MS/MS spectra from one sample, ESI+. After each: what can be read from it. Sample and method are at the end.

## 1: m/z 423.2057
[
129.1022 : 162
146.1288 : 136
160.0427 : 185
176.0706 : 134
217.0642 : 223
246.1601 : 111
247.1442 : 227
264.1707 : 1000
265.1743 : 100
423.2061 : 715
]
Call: Ion C20H31N4O4S+, likely [M+H]+ of C20H30N4O4S; structure open. Likely class: Carboxylic acids and derivatives. RT = 2.3 min.
Possible structures for C20H30N4O4S [M+H]+ (probability): CC1(C)SC(C(NC(=O)Cc2ccccc2)C(=O)NCCCCN)NC1C(=O)O (in silico): 19%; ampicilloyl-butylamine, CCCCNC(=O)C(NC(=O)C(N)c1ccccc1)C1NC(C(=O)O)C(C)(C)S1: 8%; something else: 73%

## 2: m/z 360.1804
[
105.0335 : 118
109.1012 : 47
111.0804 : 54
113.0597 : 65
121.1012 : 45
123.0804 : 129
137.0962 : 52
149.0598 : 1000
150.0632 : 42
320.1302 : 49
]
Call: Peaks explained: 149.0598 C9H9O2+, 137.0962 C9H13O+, 123.0804 C8H11O+, 113.0597 C6H9O2+, 111.0804 C7H11O+, 105.0335 C7H5O+. Composition C20H26NO5+; not identified further. RT = 6.8 min

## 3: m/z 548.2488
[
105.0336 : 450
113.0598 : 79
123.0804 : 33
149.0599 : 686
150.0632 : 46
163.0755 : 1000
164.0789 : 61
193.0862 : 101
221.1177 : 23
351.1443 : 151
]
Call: Fragments: 163.0755 C10H11O2+, 149.0599 C9H9O2+, 105.0336 C7H5O+. Ion C28H38NO10+, likely [M+NH4]+ of C28H34O10; structure open. Likely class: Benzene and substituted derivatives. RT = 7.5 min

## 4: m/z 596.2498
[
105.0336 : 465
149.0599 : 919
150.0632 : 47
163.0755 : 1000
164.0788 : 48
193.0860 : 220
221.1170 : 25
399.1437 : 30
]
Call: Ion C32H38NO10+, likely [M+NH4]+ of C32H34O10; structure open. RT = 7.7 min

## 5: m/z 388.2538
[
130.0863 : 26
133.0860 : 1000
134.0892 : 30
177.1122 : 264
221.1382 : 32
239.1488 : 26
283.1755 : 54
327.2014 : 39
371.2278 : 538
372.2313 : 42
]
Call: Fragment formulas: 371.2278 C16H35O9+, 283.1755 C12H27O7+, 177.1122 C8H17O4+, 133.0860 C6H13O3+. [M+NH4]+ of C16H34O9: Octaethylene glycol, OCCOCCOCCOCCOCCOCCOCCOCCO. Likely class: Organooxygen compounds. RT = 2.2 min.
Possible structures for C16H34O9 [M+NH4]+ (probability): Octaethylene glycol, OCCOCCOCCOCCOCCOCCOCCOCCO: 91%; something else: 9%

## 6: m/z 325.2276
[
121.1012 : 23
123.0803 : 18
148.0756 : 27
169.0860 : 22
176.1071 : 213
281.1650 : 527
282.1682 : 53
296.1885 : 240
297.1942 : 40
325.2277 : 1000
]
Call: Main product ions: 281.1650 C18H21N2O+, 176.1071 C11H14NO+. Composition C21H29N2O+; not identified further. Likely class: Benzene and substituted derivatives. RT = 7.4 min

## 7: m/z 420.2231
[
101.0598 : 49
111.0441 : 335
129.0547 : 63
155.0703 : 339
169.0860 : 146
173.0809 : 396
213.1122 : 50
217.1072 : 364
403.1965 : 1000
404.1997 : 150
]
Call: Ion C19H34NO9+, likely [M+NH4]+ of C19H30O9; structure open. RT = 5.3 min

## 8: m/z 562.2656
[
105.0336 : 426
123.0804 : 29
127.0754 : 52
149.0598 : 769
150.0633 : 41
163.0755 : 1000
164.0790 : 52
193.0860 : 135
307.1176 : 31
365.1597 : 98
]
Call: Main product ions: 163.0755 C10H11O2+, 149.0598 C9H9O2+, 105.0336 C7H5O+. Ion C29H40NO10+, likely [M+NH4]+ of C29H36O10; structure open. Likely class: Benzene and substituted derivatives. RT = 7.6 min

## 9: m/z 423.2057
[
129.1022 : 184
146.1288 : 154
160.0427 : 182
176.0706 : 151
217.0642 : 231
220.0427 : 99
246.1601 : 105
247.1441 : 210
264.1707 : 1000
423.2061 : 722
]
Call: Ion C20H31N4O4S+, likely [M+H]+ of C20H30N4O4S; structure open. Likely class: Carboxylic acids and derivatives. RT = 2.7 min.
Possible structures for C20H30N4O4S [M+H]+ (probability): CC1(C)SC(C(NC(=O)Cc2ccccc2)C(=O)NCCCCN)NC1C(=O)O (in silico): 19%; ampicilloyl-butylamine, CCCCNC(=O)C(NC(=O)C(N)c1ccccc1)C1NC(C(=O)O)C(C)(C)S1: 8%; something else: 73%

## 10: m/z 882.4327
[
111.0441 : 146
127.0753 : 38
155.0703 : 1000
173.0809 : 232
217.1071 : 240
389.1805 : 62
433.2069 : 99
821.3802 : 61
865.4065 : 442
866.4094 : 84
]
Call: Ion C40H68NO20+, likely [M+NH4]+ of C40H64O20; structure open. RT = 6.7 min

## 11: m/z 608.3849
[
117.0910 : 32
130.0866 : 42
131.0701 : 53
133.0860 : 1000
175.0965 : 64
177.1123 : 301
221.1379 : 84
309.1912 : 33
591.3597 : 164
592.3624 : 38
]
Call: [M+NH4]+ of C26H54O14: HO-PEG13-OH, OCCOCCOCCOCCOCCOCCOCCOCCOCCOCCOCCOCCOCCO. Likely class: Organooxygen compounds. RT = 3.0 min.
Possible structures for C26H54O14 [M+NH4]+ (probability): HO-PEG13-OH, OCCOCCOCCOCCOCCOCCOCCOCCOCCOCCOCCOCCOCCO: 91%; something else: 9%

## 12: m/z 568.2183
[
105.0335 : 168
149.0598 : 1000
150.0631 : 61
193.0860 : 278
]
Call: Ion C30H34NO10+, likely [M+NH4]+ of C30H30O10; structure open. RT = 7.4 min.
Possible structures for C30H30O10 [M+NH4]+ (probability): O=C(OCCOCCOC(=O)c1ccccc1C(=O)OCCOCCOC(=O)c1ccccc1)c1ccccc1 (in silico): 19%; something else: 81%

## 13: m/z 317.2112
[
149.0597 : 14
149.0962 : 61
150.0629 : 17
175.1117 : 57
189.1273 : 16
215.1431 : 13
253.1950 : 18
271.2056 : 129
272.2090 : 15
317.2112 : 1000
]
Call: Composition C20H29O3+; not identified further. Likely class: Prenol lipids. RT = 7.2 min

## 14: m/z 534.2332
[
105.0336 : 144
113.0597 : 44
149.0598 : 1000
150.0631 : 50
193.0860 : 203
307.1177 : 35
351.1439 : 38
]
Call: Ion C27H36NO10+, likely [M+NH4]+ of C27H32O10; structure open. Likely class: Benzene and substituted derivatives. RT = 7.3 min.
Possible structures for C27H32O10 [M+NH4]+ (probability): O=C(CCCC(=O)OCCOCCOC(=O)c1ccccc1)OCCOCCOC(=O)c1ccccc1 (in silico): 20%; something else: 80%

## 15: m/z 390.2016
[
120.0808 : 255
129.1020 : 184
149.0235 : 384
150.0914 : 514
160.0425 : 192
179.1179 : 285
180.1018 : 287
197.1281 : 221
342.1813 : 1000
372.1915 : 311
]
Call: The ion is best explained as C20H28N3O5+. RT = 2.7 min

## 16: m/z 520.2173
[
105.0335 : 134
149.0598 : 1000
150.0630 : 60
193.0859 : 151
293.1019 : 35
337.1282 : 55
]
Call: Ion C26H34NO10+, likely [M+NH4]+ of C26H30O10; structure open. Likely class: Benzene and substituted derivatives. RT = 7.0 min.
Possible structures for C26H30O10 [M+NH4]+ (probability): O=C(CCC(=O)OCCOCCOC(=O)c1ccccc1)OCCOCCOC(=O)c1ccccc1 (in silico): 23%; something else: 77%

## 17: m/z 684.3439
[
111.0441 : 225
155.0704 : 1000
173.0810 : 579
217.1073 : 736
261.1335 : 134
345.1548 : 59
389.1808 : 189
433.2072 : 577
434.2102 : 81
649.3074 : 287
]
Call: Ion C30H54NO16+, likely [M+NH4]+ of C30H50O16; structure open. Likely class: Carboxylic acids and derivatives. RT = 4.9 min

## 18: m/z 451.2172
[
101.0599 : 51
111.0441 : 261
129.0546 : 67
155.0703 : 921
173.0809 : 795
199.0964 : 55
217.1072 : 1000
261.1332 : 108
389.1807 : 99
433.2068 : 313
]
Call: Ion C20H35O11+, likely [M+H]+ of C20H34O11; structure open. Likely class: Carboxylic acids and derivatives. RT = 3.9 min.
Possible structures for C20H34O11 [M+H]+ (probability): O=C(O)CCCCC(=O)OCCOCCOC(=O)CCCCC(=O)OCCOCCO (in silico): 8%; O=C(CCCCC(=O)OCCOCCOC(=O)CCCCC(=O)OCCO)OCCO (in silico): 6%; something else: 86%

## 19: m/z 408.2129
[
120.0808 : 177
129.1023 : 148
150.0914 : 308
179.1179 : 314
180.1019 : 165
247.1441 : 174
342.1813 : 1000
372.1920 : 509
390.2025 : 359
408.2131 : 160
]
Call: Ion formula probably C20H30N3O6+. Another ion of the same compound would help confirm this. RT = 2.3 min

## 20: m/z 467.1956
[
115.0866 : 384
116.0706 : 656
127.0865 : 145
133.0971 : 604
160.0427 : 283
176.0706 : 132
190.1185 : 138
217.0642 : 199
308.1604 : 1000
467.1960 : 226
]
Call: Fragment formulas: 308.1604 C15H22N3O4+, 133.0971 C5H13N2O2+, 116.0706 C5H10NO2+. Ion C21H31N4O6S+, likely [M+H]+ of C21H30N4O6S; structure open. Likely class: Carboxylic acids and derivatives. RT = 2.7 min.
Possible structures for C21H30N4O6S [M+H]+ (probability): CC1(C)SC(C(NC(=O)Cc2ccccc2)C(=O)NCCCC(N)C(=O)O)NC1C(=O)O (in silico): 22%; something else: 78%

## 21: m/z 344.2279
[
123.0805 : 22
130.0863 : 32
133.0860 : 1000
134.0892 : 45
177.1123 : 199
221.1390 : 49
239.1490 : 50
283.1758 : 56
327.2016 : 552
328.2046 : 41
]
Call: [M+NH4]+ of C14H30O8: heptaethylene glycol, OCCOCCOCCOCCOCCOCCOCCO. RT = 2.0 min.
Possible structures for C14H30O8 [M+NH4]+ (probability): heptaethylene glycol, OCCOCCOCCOCCOCCOCCOCCO: 99%; something else: 1%

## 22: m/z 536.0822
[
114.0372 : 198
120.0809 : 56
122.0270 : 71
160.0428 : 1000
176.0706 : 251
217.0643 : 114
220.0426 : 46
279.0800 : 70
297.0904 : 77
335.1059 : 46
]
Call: Unassigned. RT = 3.2 min

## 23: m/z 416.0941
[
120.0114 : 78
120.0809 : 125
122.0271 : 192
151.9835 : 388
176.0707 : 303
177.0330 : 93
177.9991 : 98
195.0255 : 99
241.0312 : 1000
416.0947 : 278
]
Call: Fragments: 177.9991 C5H8NO2S2+, 176.0707 C10H10NO2+, 151.9835 C3H6NO2S2+, 122.0271 C3H8NO2S+, 120.0809 C8H10N+, 120.0114 C3H6NO2S+. Ion C16H22N3O6S2+, likely [M+H]+ of C16H21N3O6S2; structure open. Likely class: Carboxylic acids and derivatives. RT = 2.9 min.
Possible structures for C16H21N3O6S2 [M+H]+ (probability): NC(CSSCC(NC(=O)CNC(=O)Cc1ccccc1)C(=O)O)C(=O)O (in silico): 22%; something else: 78%

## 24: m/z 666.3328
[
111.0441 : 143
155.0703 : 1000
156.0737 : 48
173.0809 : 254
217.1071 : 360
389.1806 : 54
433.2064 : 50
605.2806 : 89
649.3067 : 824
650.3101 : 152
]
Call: Ion C30H52NO15+, likely [M+NH4]+ of C30H48O15; structure open. Likely class: Carboxylic acids and derivatives. RT = 5.9 min.
Possible structures for C30H48O15 [M+NH4]+ (probability): O=C1CCCCC(=O)OCCOCCOC(=O)CCCCC(=O)OCCOCCOC(=O)CCCCC(=O)OCCOCCO1 (in silico): 21%; something else: 79%

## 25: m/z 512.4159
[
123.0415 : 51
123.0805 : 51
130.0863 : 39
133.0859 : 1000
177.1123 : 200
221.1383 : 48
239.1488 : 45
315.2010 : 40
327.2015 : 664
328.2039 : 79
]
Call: Ion C26H58NO8+, likely [M+NH4]+ of C26H54O8; structure open. Likely class: Organooxygen compounds. RT = 7.8 min.
Possible structures for C26H54O8 [M+NH4]+ (probability): Dodecylheptaglycol, CCCCCCCCCCCCOCCOCCOCCOCCOCCOCCOCCO: 38%; CCCCCCCCCCC(C)OCCOCCOCCOCCOCCOCCOCCO (in silico): 4%; CCCCCCCC(CCCC)OCCOCCOCCOCCOCCOCCOCCO: 4%; something else: 54%

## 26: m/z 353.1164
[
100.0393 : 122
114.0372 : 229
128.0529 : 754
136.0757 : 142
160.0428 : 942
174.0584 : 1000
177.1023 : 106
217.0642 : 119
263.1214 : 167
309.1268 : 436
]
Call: Ion C16H21N2O5S+, likely [M+H]+ of C16H20N2O5S; structure open. RT = 3.0 min.
Possible structures for C16H20N2O5S [M+H]+ (probability): Benzylpenicilloic acid, CC1(C)SC(C(NC(=O)Cc2ccccc2)C(=O)O)NC1C(=O)O: 62%; CC1(C)C(C(=O)O)N2C(=O)C(NC(=O)Cc3ccccc3)C2[SH]1O: 7%; something else: 31%

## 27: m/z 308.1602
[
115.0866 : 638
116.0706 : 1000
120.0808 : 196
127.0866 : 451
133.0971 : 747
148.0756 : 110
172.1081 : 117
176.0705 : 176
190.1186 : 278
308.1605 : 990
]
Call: Composition C15H22N3O4+; not identified further. Likely class: Carboxylic acids and derivatives. RT = 2.4 min

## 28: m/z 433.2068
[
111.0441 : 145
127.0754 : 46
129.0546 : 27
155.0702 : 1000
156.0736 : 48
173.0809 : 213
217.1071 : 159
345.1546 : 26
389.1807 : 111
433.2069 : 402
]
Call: Composition C20H33O10+; not identified further. RT = 4.8 min

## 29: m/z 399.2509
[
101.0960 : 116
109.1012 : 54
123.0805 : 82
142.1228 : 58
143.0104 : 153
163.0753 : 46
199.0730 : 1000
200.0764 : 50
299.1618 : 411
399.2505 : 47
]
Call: C18H39O7P, [M+H]+: Tri(butoxyethyl)phosphate or an isomer (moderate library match). CCCCOCCOP(=O)(OCCOCCCC)OCCOCCCC. Compound class: Organic acids and derivatives > Organic phosphoric acids and derivatives. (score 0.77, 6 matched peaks). RT = 7.5 min

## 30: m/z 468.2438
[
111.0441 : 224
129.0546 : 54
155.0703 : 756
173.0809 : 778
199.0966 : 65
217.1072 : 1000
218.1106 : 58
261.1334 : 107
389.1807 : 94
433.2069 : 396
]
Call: Assigned ions: 217.1072 C10H17O5+, 173.0809 C8H13O4+. Ion C20H38NO11+, likely [M+NH4]+ of C20H34O11; structure open. Likely class: Carboxylic acids and derivatives. RT = 3.8 min.
Possible structures for C20H34O11 [M+NH4]+ (probability): O=C(O)CCCCC(=O)OCCOCCOCCOCCOC(=O)CCCCC(=O)O: 7%; O=C(CCCCC(=O)OCCOCCOC(=O)CCCCC(=O)OCCO)OCCO (in silico): 5%; something else: 88%

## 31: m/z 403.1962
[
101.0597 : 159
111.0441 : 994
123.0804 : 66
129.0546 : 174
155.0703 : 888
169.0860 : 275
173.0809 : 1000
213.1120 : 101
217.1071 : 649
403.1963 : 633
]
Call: Composition C19H31O9+; not identified further. Another ion of the same compound would help confirm this. RT = 5.3 min

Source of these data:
Organism: Mus musculus
MS platform: Q Exactive
This injection: method: Q Exactive, C18 reverse phase, ESI positive, data-dependent MS/MS; extract: methanol-water (1:1), C18 fractions; material: primary neuronal culture
Dataset: Mice neuronal culture C18-collected fractions
Keywords: Mice neuronal cultures
